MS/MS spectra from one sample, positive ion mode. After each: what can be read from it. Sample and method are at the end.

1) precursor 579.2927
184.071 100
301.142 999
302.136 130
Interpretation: Ion formula C32H44NaO8+; adduct and structure open. Confidence 0.91. Elutes at 6.4 min.

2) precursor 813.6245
184.073 118
215.180 40 (C16H23+)
235.167 47 (C15H23O2+)
321.255 56 (C24H33+)
339.267 96 (C24H35O+)
371.292 999 (C25H39O2+)
372.297 298
Interpretation: Ion formula C50H85O8+; adduct and structure open. Class: Steroids and steroid derivatives. Confidence 1.00. Elutes at 6.5 min.
Candidates for C25H42O4 [2M+H]+, with the chance of each: COC(=O)CCC(C)C1CCC2C3C(O)CC4CC(O)CCC4(C)C3CCC12C (0.30); Methyl Deoxycholate, COC(=O)CCC(C)C1CCC2C3CCC4CC(O)CCC4(C)C3CC(O)C12C (0.08); COC(=O)CCC(C)C1CCC2C3CC(O)C4CC(O)CCC4(C)C3CCC12C (0.06); COC(=O)CCC(C)C1CCC2C3CCC4CC(O)CCC4(C)C3C(O)CC12C (0.04); not listed (0.52)

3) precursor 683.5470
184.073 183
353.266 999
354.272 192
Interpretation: Ion formula C38H76NaO8+; adduct and structure open. Confidence 0.95. Elutes at 7.1 min.

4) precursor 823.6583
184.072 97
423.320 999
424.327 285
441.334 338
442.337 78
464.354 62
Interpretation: Ion formula C54H88NaO4+; adduct and structure open. Class: Steroids and steroid derivatives. Confidence 0.94. Elutes at 8.0 min.

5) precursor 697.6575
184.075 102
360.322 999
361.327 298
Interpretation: Ion formula C44H86N2NaO2+; adduct and structure open. This ion alone may not settle the call. Confidence 0.93. Elutes at 8.3 min.

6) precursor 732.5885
184.073 999
185.081 59 (C9H13O4+)
200.949 100
216.922 47
226.945 60
474.248 159
475.266 45
730.422 47
730.493 183
Interpretation: Lipid: PC O-33:1 (C41H82NO7P, [M+H]+). Elutes at 8.9 min.

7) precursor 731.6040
125.000 54 (C2H6O4P+)
158.964 121
184.021 57
184.071 999 (C5H15NO4P+)
185.074 79
200.947 90
216.929 61
218.915 61
226.951 130
Interpretation: Fragments are those of a sphingomyelin. Mass fits SM 36:1;O2, C41H83N2O6P, as [M+H]+. Elutes at 9.0 min.

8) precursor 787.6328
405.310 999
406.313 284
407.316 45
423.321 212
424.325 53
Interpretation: Ion formula C54H84NaO2+; adduct and structure open. Class: Steroids and steroid derivatives. Confidence 1.00. Elutes at 9.1 min.

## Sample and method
Source given for the study: animalia
MS platform: maXis
Preparation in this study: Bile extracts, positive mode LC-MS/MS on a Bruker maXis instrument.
Material: bile
Method: positive mode LC-MS/MS, maXis
Study: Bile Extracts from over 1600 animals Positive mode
